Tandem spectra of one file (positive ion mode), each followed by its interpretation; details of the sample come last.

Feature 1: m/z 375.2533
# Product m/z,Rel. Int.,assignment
81.0701,0.65,C6H9+
93.0701,0.42,C7H9+
95.0855,0.49,C7H11+
107.0854,0.61,C8H11+
109.1013,1.00,C8H13+
119.0856,0.57,C9H11+
121.1012,0.48,
123.1166,0.43,C9H15+
127.1120,0.57,C8H15O+
131.0858,0.40,C10H11+
133.1013,0.55,
143.0855,0.51,C11H11+
145.1012,0.61,
157.1013,0.74,C12H13+
159.1169,0.81,
171.1165,0.85,C13H15+
211.1483,0.41,C16H19+ (C7H16O4 lost)
225.1639,0.49,C17H21+ (C6H14O4 lost)
339.2315,0.76,C23H31O2+ (2 H2O lost)
357.2057,0.63,
357.2426,0.56,C23H33O3+ (H2O lost)
375.2525,0.64,C23H35O4+ (precursor)
Interpretation: Ion formula C23H35O4+; adduct and structure open. (p = 0.99). Retention time: 9.2 min.
Possible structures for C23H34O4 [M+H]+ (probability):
  CC=C(C)C1C(C=CC=C(C)C(C)=O)C2CC(O)C(C)(O)CC2C2OC21C, p=0.15
  Rostafuroxin, CC12CCC(O)CC1CCC1C2CCC2(C)C(O)(c3ccoc3)CCC12O, p=0.10
  Calcitroate, C=C1C(=CC=C2CCCC3(C)C2CCC3C(C)CC(=O)O)CC(O)CC1O, p=0.06
  not listed, p=0.69

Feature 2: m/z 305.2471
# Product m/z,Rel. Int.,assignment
81.0700,0.19,C6H9+
93.0699,0.12,C7H9+
95.0855,0.27,C7H11+
105.0698,0.10,C8H9+
107.0854,0.20,C8H11+ (C12H22O2 lost)
109.1012,0.16,C8H13+ (C12H20O2 lost)
119.0854,0.09,C9H11+ (C11H22O2 lost)
121.1012,0.12,
123.1168,0.26,C9H15+ (C11H18O2 lost)
133.1010,0.13,
135.1168,0.11,C10H15+ (C10H18O2 lost)
145.1015,0.10,
147.1167,0.15,C11H15+ (C9H18O2 lost)
159.1168,0.11,
165.1277,0.10,C11H17O+ (C9H16O lost)
173.1325,0.09,C13H17+ (C7H16O2 lost)
175.1483,0.15,C13H19+ (C7H14O2 lost)
191.1430,0.37,C13H19O+ (C7H14O lost)
287.1639,0.10,
287.1999,0.19,
287.2364,0.17,C20H31O+ (H2O lost)
305.2470,1.00,C20H33O2+ (precursor)
Interpretation: Ion formula C20H33O2+; adduct and structure open. (p = 1.00). Retention time: 9.6 min.

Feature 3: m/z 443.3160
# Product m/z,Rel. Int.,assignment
81.0699,0.30,C6H9+
83.0856,0.24,C6H11+
93.0699,0.28,C7H9+
95.0856,0.29,C7H11+
97.0646,0.14,C6H9O+
105.0699,0.22,C8H9+
107.0855,0.35,C8H11+
109.1013,0.23,C8H13+
119.0856,0.23,C9H11+
121.1009,0.25,
123.1167,0.16,C9H15+
133.1011,0.21,
145.1010,0.17,
147.1168,0.15,C11H15+
157.1015,0.18,C12H13+
159.1168,0.17,
263.1620,0.21,
343.2274,0.46,C22H31O3+ (C6H12O lost)
355.2272,0.40,C23H31O3+ (C5H12O lost)
407.2966,0.27,
425.3056,1.00,C28H41O3+ (H2O lost)
443.3155,0.70,C28H43O4+ (precursor)
Interpretation: Ion formula C28H43O4+; adduct and structure open. (p = 1.00). Retention time: 9.3 min.

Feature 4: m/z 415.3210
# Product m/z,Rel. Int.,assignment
81.0697,0.88,C6H9+
85.0646,0.36,C5H9O+
93.0696,0.32,C7H9+
95.0851,0.84,C7H11+
97.0646,0.27,C6H9O+
105.0694,0.32,C8H9+
107.0853,0.71,C8H11+
109.0643,0.29,C7H9O+
109.1006,1.00,C8H13+
119.0847,0.61,C9H11+
121.1005,0.83,
133.1008,0.69,
135.1162,0.28,C10H15+
145.1004,0.33,
147.1160,0.27,C11H15+
171.1161,0.37,C13H15+
173.1314,0.31,
201.1629,0.27,C15H21+
325.2147,0.27,
374.1993,0.26,
397.1926,0.35,
397.2360,0.27,
Interpretation: Ion formula C27H43O3+; adduct and structure open. (p = 1.00). Retention time: 8.9 min.

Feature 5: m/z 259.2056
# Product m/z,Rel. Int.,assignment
105.0699,0.13,C8H9+ (C10H18O lost)
107.0854,0.13,C8H11+ (C10H16O lost)
109.1011,0.09,C8H13+ (C10H14O lost)
119.0855,0.16,C9H11+ (C9H16O lost)
121.1011,0.17,
133.1011,0.22,
135.1166,0.10,C10H15+ (C8H12O lost)
143.0855,0.74,C11H11+ (C7H16O lost)
145.1015,0.09,
147.1170,0.19,C11H15+ (C7H12O lost)
157.1014,0.19,C12H13+ (C6H14O lost)
159.1170,0.17,
171.1167,0.16,C13H15+ (C5H12O lost)
173.1322,0.14,C13H17+ (C5H10O lost)
175.1482,1.00,C13H19+ (C5H8O lost)
185.1324,0.35,C14H17+ (C4H10O lost)
199.1482,0.18,C15H19+ (C3H8O lost)
201.1633,0.14,C15H21+ (C3H6O lost)
203.1434,0.19,C14H19O+ (C4H8 lost)
215.1793,0.10,C16H23+ (C2H4O lost)
241.1949,0.28,C18H25+ (H2O lost)
259.2055,0.80,C18H27O+ (precursor)
Interpretation: Ion formula C18H27O+; adduct and structure open. (p = 1.00). Retention time: 8.9 min.

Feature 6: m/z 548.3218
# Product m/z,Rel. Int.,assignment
83.0857,0.04,
97.0649,0.38,C6H9O+
107.0856,0.05,C8H11+
121.1011,0.05,
124.0763,0.04,
170.0814,0.45,C8H12NO3+
171.1168,0.04,
184.0972,0.06,C9H14NO3+
211.1134,0.05,
254.7678,0.04,
256.8900,0.04,
327.1934,0.06,
512.2955,0.07,
530.3118,1.00,C30H44NO7+ (H2O lost)
548.3194,0.86,C30H46NO8+ (precursor)
Interpretation: Ion formula C30H46NO8+; adduct and structure open. (p = 0.98). Retention time: 9.0 min.

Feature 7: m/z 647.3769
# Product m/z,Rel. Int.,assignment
110.9551,0.02,
177.0886,0.40,C9H14NaO2+
233.1510,0.03,
261.1461,0.36,C14H22NaO3+
347.2211,0.03,
375.2153,0.04,
387.2503,1.00,C22H36NaO4+
394.1687,0.02,
418.8840,0.02,
523.3763,0.09,C32H52NaO4+ (C2H4O6 lost)
554.1616,0.02,
566.5833,0.02,
585.3734,0.37,
603.3885,0.21,C33H56NaO8+ (CO2 lost)
629.3772,0.15,
647.3776,0.74,C34H56NaO10+ (precursor)
Interpretation: Ion C34H56NaO10+, likely [M+Na]+ of C34H56O10; structure open. (p = 0.95). Retention time: 9.0 min.

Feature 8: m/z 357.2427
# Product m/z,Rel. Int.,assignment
81.0701,0.26,C6H9+
93.0699,0.30,C7H9+
95.0854,0.28,C7H11+
105.0699,0.28,C8H9+
107.0855,0.34,C8H11+
109.1013,0.39,C8H13+
111.0806,0.28,C7H11O+
119.0854,0.27,C9H11+
131.0857,0.14,C10H11+
133.1011,0.25,
135.1168,0.14,C10H15+
145.1013,0.34,
147.1168,0.27,C11H15+
157.1011,0.23,C12H13+
159.1170,0.49,
171.1171,0.24,C13H15+ (C10H18O3 lost)
223.1482,0.22,C17H19+ (C6H14O3 lost)
311.1998,0.14,
321.2218,0.14,C23H29O+ (2 H2O lost)
339.1948,0.30,
339.2322,0.47,C23H31O2+ (H2O lost)
357.2429,1.00,C23H33O3+ (precursor)
Interpretation: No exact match. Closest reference: 7-hydroxy-10-(hydroxymethyl)-4,8,11,15-tetramethylbicyclo[11.2.0]pentadeca-4,8,14-trien-6-one, CC1=CC(=O)C(O)C(C)=CC(CO)C(C)CC2C=C(C)C2CC1 ([M+H-H2O]+ 301.2162), shifted by +56.0262 (+C3H4O). Ion formula C23H33O3+. The link is tentative. Retention time: 9.2 min.

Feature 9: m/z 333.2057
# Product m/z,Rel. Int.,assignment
81.0700,0.13,C6H9+
85.0649,0.09,C5H9O+
93.0698,0.14,C7H9+
95.0856,0.16,C7H11+
107.0851,0.13,C8H11+
109.1012,0.13,C8H13+
119.0854,0.13,C9H11+
121.1007,0.23,
131.0856,0.10,C10H11+
133.1010,0.12,
145.1012,0.14,
147.1166,0.11,C11H15+ (C9H14O4 lost)
157.1011,0.11,C12H13+ (C8H16O4 lost)
159.1170,0.16,
171.1169,0.10,C13H15+ (C7H14O4 lost)
185.1326,0.10,C14H17+ (C6H12O4 lost)
231.1374,0.12,
269.1898,0.13,C19H25O+ (CH2O2 + H2O lost)
287.2000,0.11,C19H27O2+ (CH2O2 lost)
297.1842,0.17,C20H25O2+ (2 H2O lost)
315.1953,0.38,C20H27O3+ (H2O lost)
333.2045,1.00,C20H29O4+ (precursor)
Interpretation: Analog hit: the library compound | CC1CCC2(CO)C(C(=O)O)=CCCC2C1(C)CCC(CO)CCO | [M+H-2H2O]+ | delta +13.9793 | +O -H2. That gives C20H29O4+. Treat the relationship as a lead only. Retention time: 8.7 min.

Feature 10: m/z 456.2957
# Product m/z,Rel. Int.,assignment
79.0543,0.17,C6H7+
95.0855,0.72,C7H11+
105.0698,0.24,C8H9+
107.0857,0.30,C8H11+
109.1012,0.52,C8H13+
119.0855,0.25,C9H11+
123.0805,0.21,C8H11O+
125.0594,0.27,C7H9O2+
131.0853,0.21,C10H11+
133.1010,0.54,
135.0804,0.22,C9H11O+
137.0960,0.52,C9H13O+
149.0962,0.39,C10H13O+
151.0755,0.39,C9H11O2+
161.1324,0.39,C12H17+
169.0860,1.00,C9H13O3+
177.0909,0.33,C11H13O2+
195.1015,0.44,C11H15O3+
213.1118,0.78,C11H17O4+
229.1591,0.18,C16H21O+
385.2375,0.46,C24H33O4+ (H9NO3 lost)
403.2485,0.75,C24H35O5+ (2 H2O + NH3 lost)
Interpretation: Ion C24H42NO7+, likely [M+NH4]+ of C24H38O7; structure open. (p = 0.98). Retention time: 8.8 min.

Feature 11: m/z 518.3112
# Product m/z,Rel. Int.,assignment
80.0497,0.27,C5H6N+
82.0652,0.17,C5H8N+
84.0809,0.02,C5H10N+
89.0598,0.02,
94.0650,0.05,C6H8N+
95.0855,0.02,
97.0648,0.37,C6H9O+
107.0854,0.02,C8H11+
140.0706,0.21,C7H10NO2+
149.0964,0.05,C10H13O+
176.1071,0.02,C11H14NO+
185.0954,0.02,
194.1170,0.07,C11H16NO2+
254.1392,0.08,C13H20NO4+
327.1949,0.05,C21H27O3+ (C8H17NO4 lost)
347.2227,0.03,C21H31O4+ (C8H13NO3 lost)
422.2696,0.08,C27H36NO3+ (C2H8O4 lost)
440.2802,0.20,C27H38NO4+ (C2H6O3 lost)
456.3121,0.04,C28H42NO4+ (CH2O3 lost)
482.2893,0.05,C29H40NO5+ (2 H2O lost)
500.2995,0.56,C29H42NO6+ (H2O lost)
518.3115,1.00,C29H44NO7+ (precursor)
Interpretation: Ion formula C29H44NO7+; adduct and structure open. (p = 0.98). Retention time: 9.4 min.

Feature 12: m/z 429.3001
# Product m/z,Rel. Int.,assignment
81.0700,0.29,C6H9+
93.0699,0.28,C7H9+
95.0854,0.38,C7H11+
105.0699,0.18,C8H9+
107.0856,0.29,C8H11+
109.1015,0.26,C8H13+
119.0856,0.20,C9H11+
121.1014,0.34,
145.1012,0.16,
147.1169,0.16,C11H15+
161.0960,0.18,C11H13O+
233.1535,0.24,C15H21O2+ (C12H20O2 lost)
245.1542,0.14,C16H21O2+ (C11H20O2 lost)
261.1486,0.16,C16H21O3+ (C11H20O lost)
263.1645,0.22,C16H23O3+ (C11H18O lost)
299.2010,0.18,C20H27O2+ (C7H14O2 lost)
337.2165,0.20,
343.2276,0.32,C22H31O3+ (C5H10O lost)
355.2273,0.41,C23H31O3+ (C4H10O lost)
375.2695,0.17,C27H35O+ (3 H2O lost)
393.2786,0.25,C27H37O2+ (2 H2O lost)
411.2906,1.00,C27H39O3+ (H2O lost)
Interpretation: Ion formula C27H41O4+; adduct and structure open. (p = 1.00). Retention time: 8.9 min.

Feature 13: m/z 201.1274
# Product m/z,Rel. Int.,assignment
89.9638,0.05,
90.9478,0.03,
115.9792,0.05,
119.0856,0.03,
128.0619,0.09,
131.0856,0.04,C10H11+ (C4H6O lost)
131.9743,0.43,
141.0692,0.04,
143.0856,1.00,C11H11+ (C3H6O lost)
145.1013,0.11,
149.9848,0.25,
155.0850,0.08,C12H11+ (C2H6O lost)
155.9745,0.02,
157.1012,0.02,
159.1172,0.16,
159.9689,0.21,
168.0934,0.03,
173.0962,0.04,C12H13O+ (C2H4 lost)
173.1324,0.08,C13H17+ (CO lost)
177.9798,0.18,
183.1168,0.43,C14H15+ (H2O lost)
201.1268,0.49,C14H17O+ (precursor)
Interpretation: Ion formula C14H17O+; adduct and structure open. (p = 1.00). Retention time: 9.3 min.

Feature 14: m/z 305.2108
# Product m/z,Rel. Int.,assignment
85.0648,0.20,C5H9O+
113.0597,0.38,C6H9O2+ (C13H20O lost)
114.0629,0.24,
119.0854,0.25,C9H11+ (C10H18O3 lost)
121.1011,0.23,
133.1012,0.42,
145.1014,0.30,
157.1013,0.25,C12H13+ (C7H16O3 lost)
159.1167,0.31,
161.0962,0.30,C11H13O+ (C8H16O2 lost)
171.1166,0.19,C13H15+ (C6H14O3 lost)
173.1324,0.20,C13H17+ (C6H12O3 lost)
185.1324,0.35,C14H17+ (C5H12O3 lost)
189.1271,0.20,C13H17O+ (C6H12O2 lost)
199.1479,0.23,C15H19+ (C4H10O3 lost)
201.1273,1.00,C14H17O+ (C5H12O2 lost)
203.1429,0.62,C14H19O+ (C5H10O2 lost)
217.1586,0.59,C15H21O+ (C4H8O2 lost)
231.1384,0.23,C15H19O2+ (C4H10O lost)
287.1635,0.21,
287.1999,0.38,C19H27O2+ (H2O lost)
305.2102,0.34,C19H29O3+ (precursor)
Interpretation: Ion formula C19H29O3+; adduct and structure open. (p = 1.00). Retention time: 8.6 min.

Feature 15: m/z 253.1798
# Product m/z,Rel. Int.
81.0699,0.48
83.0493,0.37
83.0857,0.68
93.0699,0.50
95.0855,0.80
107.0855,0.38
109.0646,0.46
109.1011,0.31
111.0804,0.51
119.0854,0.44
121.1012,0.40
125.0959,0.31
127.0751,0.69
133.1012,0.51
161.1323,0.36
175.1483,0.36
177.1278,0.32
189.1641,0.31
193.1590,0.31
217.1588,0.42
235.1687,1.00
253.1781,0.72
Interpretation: Unknown. Retention time: 8.7 min.

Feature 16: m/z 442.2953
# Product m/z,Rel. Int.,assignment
81.0700,0.21,C6H9+
93.0699,0.35,C7H9+
95.0855,0.22,C7H11+
105.0698,0.45,C8H9+
107.0855,0.60,C8H11+
109.0647,0.22,C7H9O+
119.0855,0.37,C9H11+
131.0855,0.25,C10H11+
133.1011,0.78,
143.0855,0.27,C11H11+
145.1011,0.58,
147.1167,0.24,C11H15+
149.0597,0.24,C9H9O2+
157.1012,0.45,C12H13+
159.1168,0.30,
171.1168,0.69,C13H15+
173.1324,0.31,C13H17+
185.1324,0.31,C14H17+
187.1480,1.00,C14H19+
197.1324,0.26,C15H17+
209.1324,0.29,C16H17+
211.1482,0.21,C16H19+
Interpretation: Ion formula C27H40NO4+; adduct and structure open. (p = 0.95). Retention time: 9.3 min.

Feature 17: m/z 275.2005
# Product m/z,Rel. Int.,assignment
81.0701,0.16,C6H9+ (C12H18O2 lost)
95.0856,0.18,C7H11+ (C11H16O2 lost)
107.0855,0.18,C8H11+ (C10H16O2 lost)
109.0650,0.14,C7H9O+ (C11H18O lost)
119.0856,0.24,C9H11+ (C9H16O2 lost)
121.1010,0.14,
133.1012,0.22,
145.1012,0.19,
157.1013,0.15,C12H13+ (C6H14O2 lost)
159.1162,0.20,
161.0960,0.28,C11H13O+ (C7H14O lost)
171.1169,0.13,C13H15+ (C5H12O2 lost)
173.1331,0.21,C13H17+ (C5H10O2 lost)
183.1172,0.19,
197.1319,0.14,C15H17+ (C3H10O2 lost)
201.1271,0.14,C14H17O+ (C4H10O lost)
215.1434,0.20,C15H19O+ (C3H8O lost)
217.1578,0.14,C15H21O+ (C3H6O lost)
239.1798,0.23,C18H23+ (2 H2O lost)
257.1517,0.20,
257.1905,0.41,C18H25O+ (H2O lost)
275.2004,1.00,C18H27O2+ (precursor)
Interpretation: Ion formula C18H27O2+; adduct and structure open. (p = 1.00). Retention time: 8.9 min.

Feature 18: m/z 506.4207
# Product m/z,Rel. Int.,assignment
81.0701,0.06,C6H9+
84.0808,0.04,
93.0699,0.06,C7H9+
95.0855,0.07,C7H11+
105.0700,0.03,
107.0857,0.06,C8H11+
109.1011,0.03,
119.0853,0.03,
121.1012,0.06,
123.1168,0.03,
135.1169,0.02,
137.0966,0.02,
145.1011,0.02,
159.1165,0.02,
216.0995,0.03,
326.1727,0.04,
334.3124,0.02,
362.3047,0.06,C23H40NO2+ (C8H16O2 lost)
465.2907,0.02,
470.3965,0.20,
488.4097,1.00,C31H54NO3+ (H2O lost)
506.4204,0.99,C31H56NO4+ (precursor)
Interpretation: Ion formula C31H56NO4+; adduct and structure open. (p = 0.90). Retention time: 9.5 min.

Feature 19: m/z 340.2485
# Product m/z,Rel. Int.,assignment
81.0704,0.03,C6H9+
105.0702,0.02,
107.0857,0.02,
109.1011,0.03,C8H13+
111.0810,0.03,
112.1120,0.56,C7H14N+
135.0806,0.02,
137.0962,0.03,C9H13O+
154.1226,0.69,C9H16NO+ (C10H18O3 lost)
164.1436,0.09,C11H18N+ (C8H16O4 lost)
206.1537,0.12,C13H20NO+ (C6H14O3 lost)
245.1890,0.02,
262.2153,0.09,
280.2270,0.17,C17H30NO2+ (C2H4O2 lost)
287.1642,0.02,
287.1995,0.04,C19H27O2+ (2 H2O + NH3 lost)
304.2277,0.07,C19H30NO2+ (2 H2O lost)
305.1738,0.09,
305.2088,0.04,
322.2388,0.09,C19H32NO3+ (H2O lost)
323.2200,0.03,
340.2484,1.00,C19H34NO4+ (precursor)
Interpretation: Ion formula C19H34NO4+; adduct and structure open. (p = 0.97). Retention time: 9.0 min.

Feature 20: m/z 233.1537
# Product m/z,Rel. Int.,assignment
107.0856,0.07,C8H11+ (C7H10O2 lost)
119.0853,0.13,C9H11+ (C6H10O2 lost)
120.0444,0.10,
121.1012,0.10,
131.0854,0.37,C10H11+ (C5H10O2 lost)
133.1010,0.09,
141.0546,0.06,
145.1012,0.38,
149.0961,0.24,C10H13O+ (C5H8O lost)
157.1012,0.38,C12H13+ (C3H8O2 lost)
159.0805,0.75,C11H11O+ (C4H10O lost)
159.1172,0.12,
171.1171,0.08,C13H15+ (C2H6O2 lost)
173.0965,0.21,C12H13O+ (C3H8O lost)
173.1329,0.16,C13H17+ (C2H4O2 lost)
175.1115,0.11,C12H15O+ (C3H6O lost)
177.0910,1.00,C11H13O2+ (C4H8 lost)
187.1480,0.29,C14H19+ (CH2O2 lost)
197.1322,0.14,C15H17+ (2 H2O lost)
215.1431,0.27,C15H19O+ (H2O lost)
215.1793,0.07,
233.1534,0.36,C15H21O2+ (precursor)
Interpretation: Ion formula C15H21O2+; adduct and structure open. (p = 1.00). Retention time: 9.1 min.

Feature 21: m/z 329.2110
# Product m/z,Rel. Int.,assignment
81.0700,0.43,C6H9+
93.0698,0.21,C7H9+
95.0855,0.24,C7H11+
107.0854,0.32,C8H11+
121.1011,0.20,
133.1008,0.22,
143.0853,0.20,C11H11+ (C10H18O3 lost)
145.1012,0.24,
157.1010,0.27,C12H13+ (C9H16O3 lost)
159.1169,0.27,
171.1170,0.65,C13H15+ (C8H14O3 lost)
173.1325,0.23,C13H17+ (C8H12O3 lost)
178.1675,0.25,
185.1322,0.58,C14H17+ (C7H12O3 lost)
209.1331,0.23,C16H17+ (C5H12O3 lost)
213.1274,0.22,C15H17O+ (C6H12O2 lost)
231.1383,0.44,C15H19O2+ (C6H10O lost)
248.2083,0.32,
255.1370,0.22,C17H19O2+ (C4H10O lost)
288.1577,0.20,
311.1997,0.33,C21H27O2+ (H2O lost)
329.2106,1.00,C21H29O3+ (precursor)
Interpretation: Ion formula C21H29O3+; adduct and structure open. (p = 0.98). Retention time: 8.7 min.

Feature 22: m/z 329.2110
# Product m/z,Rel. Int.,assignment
93.0700,0.08,C7H9+
105.0697,0.09,C8H9+
107.0858,0.07,C8H11+
109.1012,0.18,C8H13+
113.0234,0.07,C5H5O3+
119.0856,0.36,C9H11+
133.1011,0.08,
135.1168,0.09,C10H15+ (C11H14O3 lost)
141.0548,0.10,C7H9O3+ (C14H20 lost)
145.1015,0.12,
155.0705,0.12,C8H11O3+ (C13H18 lost)
157.1009,0.10,C12H13+ (C9H16O3 lost)
159.1170,0.09,
179.0701,0.11,C10H11O3+ (C11H18 lost)
187.1124,0.08,C13H15O+ (C8H14O2 lost)
219.1018,0.14,C13H15O3+ (C8H14 lost)
221.1173,0.08,C13H17O3+ (C8H12 lost)
247.1326,0.23,C15H19O3+ (C6H10 lost)
273.1485,0.17,C17H21O3+ (C4H8 lost)
311.1628,0.09,
311.2008,0.09,C21H27O2+ (H2O lost)
329.2104,1.00,C21H29O3+ (precursor)
Interpretation: Ion formula C21H29O3+; adduct and structure open. (p = 0.99). Retention time: 9.5 min.

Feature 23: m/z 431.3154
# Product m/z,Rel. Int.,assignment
81.0701,0.21,C6H9+
93.0699,0.14,C7H9+
95.0855,0.23,C7H11+
105.0700,0.10,C8H9+
107.0854,0.15,C8H11+
109.1011,0.17,C8H13+
119.0855,0.16,C9H11+
121.0645,0.09,C8H9O+
121.1013,0.12,
131.0855,0.12,C10H11+
133.1011,0.13,
145.1014,0.11,
147.1168,0.09,C11H15+
151.0753,0.09,C9H11O2+
157.1010,0.09,C12H13+
159.1172,0.10,
173.1324,0.09,C13H17+
223.0762,0.21,
263.1633,0.22,C16H23O3+ (C11H20O lost)
395.2955,0.08,C27H39O2+ (2 H2O lost)
413.3062,0.11,C27H41O3+ (H2O lost)
431.3155,1.00,C27H43O4+ (precursor)
Interpretation: Ion formula C27H43O4+; adduct and structure open. (p = 0.99). Retention time: 9.6 min.

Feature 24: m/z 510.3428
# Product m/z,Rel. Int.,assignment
81.0337,0.41,C5H5O+
81.0701,0.27,C6H9+
83.0493,0.76,C5H7O+
85.0648,0.26,C5H9O+
93.0700,0.40,C7H9+
95.0491,0.34,C6H7O+
95.0855,0.49,C7H11+
107.0855,0.45,C8H11+
109.0648,0.38,C7H9O+
109.1012,1.00,C8H13+
119.0855,0.26,C9H11+
133.1012,0.27,
135.0803,0.35,C9H11O+
145.1012,0.36,
159.1165,0.25,
195.1380,0.28,C12H19O2+
203.1431,0.25,C14H19O+
209.1532,0.28,C13H21O2+
221.1534,0.33,C14H21O2+
303.1949,0.62,C19H27O3+
307.1906,0.30,C18H27O4+
475.3052,0.71,C28H43O6+ (H2O + NH3 lost)
Interpretation: Ion C28H48NO7+, likely [M+NH4]+ of C28H44O7; structure open. (p = 0.99). Retention time: 9.5 min.

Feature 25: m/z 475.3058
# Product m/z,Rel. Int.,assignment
81.0700,0.51,C6H9+
93.0697,0.48,C7H9+
95.0490,0.28,C6H7O+
95.0856,0.70,C7H11+
105.0702,0.35,C8H9+
107.0855,0.66,C8H11+
109.0649,0.54,C7H9O+
109.1012,1.00,C8H13+
111.0804,0.37,C7H11O+
119.0855,0.55,C9H11+
121.1012,0.31,
125.0962,0.38,C8H13O+
133.1014,0.40,
135.0806,0.59,C9H11O+
145.1014,0.50,
147.1168,0.37,C11H15+
159.1169,0.43,
161.0959,0.35,C11H13O+
185.1328,0.27,C14H17+
307.1090,0.38,
363.1715,0.43,
457.3377,0.33,
Interpretation: Ion formula C28H43O6+; adduct and structure open. (p = 1.00). Retention time: 9.5 min.

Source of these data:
Source given for the study: environmental samples
Instrument: Q Exactive
Run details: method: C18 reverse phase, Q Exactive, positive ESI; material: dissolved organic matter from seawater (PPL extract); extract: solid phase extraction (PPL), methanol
Data set: Lab ETNP 2017 and 2018
Repository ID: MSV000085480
